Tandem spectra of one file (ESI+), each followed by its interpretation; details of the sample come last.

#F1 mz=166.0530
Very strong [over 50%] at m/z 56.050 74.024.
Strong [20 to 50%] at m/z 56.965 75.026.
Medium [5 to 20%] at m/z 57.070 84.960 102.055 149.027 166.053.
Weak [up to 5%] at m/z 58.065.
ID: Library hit: Methionine sulfoxide; C5H11NO3S; [M+H]+; C(=O)(O)C(N)CCS(C)=O. (Organic acids and derivatives > Carboxylic acids and derivatives). Retention time: 1.5 min.
Peaks:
- m/z 56.050 C3H6N+ loss of C2H6O3S
- m/z 58.065 C3H8N+ loss of C2H4O3S
- m/z 74.024 C2H4NO2+ loss of C3H8OS
- m/z 102.055 C4H8NO2+ (piece *CCC(N)C(=O)O)
- m/z 149.027 C5H9O3S+ loss of NH3
- m/z 166.053 C5H12NO3S+ (precursor)

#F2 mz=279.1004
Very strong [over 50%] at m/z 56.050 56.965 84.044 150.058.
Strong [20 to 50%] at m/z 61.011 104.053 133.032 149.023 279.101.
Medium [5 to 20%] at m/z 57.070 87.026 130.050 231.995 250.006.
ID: [M+H]+ of C10H18N2O5S. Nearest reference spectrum gamma-Glutamylmethionine, CSCCC(NC(=O)CCC(N)C(=O)O)C(=O)O; the fit is partial, so an isomer is as likely. Belongs to Organic acids and derivatives / Carboxylic acids and derivatives. Retention time: 2.8 min.
Peaks:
- m/z 56.050 C3H6N+
- m/z 61.011 C2H5S+
- m/z 84.044 C4H6NO+ loss of C6H13NO4S
- m/z 87.026 C4H7S+ loss of C6H12N2O5
- m/z 104.053 C4H10NS+ loss of C6H9NO5
- m/z 130.050 C5H8NO3+ loss of C5H11NO2S
- m/z 133.032 C5H9O2S+ loss of C5H10N2O3
- m/z 150.058 C5H12NO2S+ loss of C5H7NO3
- m/z 279.101 C10H19N2O5S+ (precursor)

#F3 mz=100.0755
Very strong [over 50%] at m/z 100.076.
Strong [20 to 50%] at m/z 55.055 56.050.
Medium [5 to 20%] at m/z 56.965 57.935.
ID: Composition C5H10NO+; not identified further. Retention time: 3.3 min.
Ranked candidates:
- 0.27 5-aminopentanoate, NCCCCC(=O)O as [M+H-H2O]+
- 0.04 1-[(2S)-oxiran-2-yl]prop-2-en-1-amine, C=CC(N)C1CO1 as [M+H]+
- 0.69 none of these
Peaks:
- m/z 55.055 C4H7+ loss of CH3NO
- m/z 56.050 C3H6N+ loss of C2H4O
- m/z 100.076 C5H10NO+ (precursor)

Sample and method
Species: Homo sapiens
Acquired on: Q Exactive
Study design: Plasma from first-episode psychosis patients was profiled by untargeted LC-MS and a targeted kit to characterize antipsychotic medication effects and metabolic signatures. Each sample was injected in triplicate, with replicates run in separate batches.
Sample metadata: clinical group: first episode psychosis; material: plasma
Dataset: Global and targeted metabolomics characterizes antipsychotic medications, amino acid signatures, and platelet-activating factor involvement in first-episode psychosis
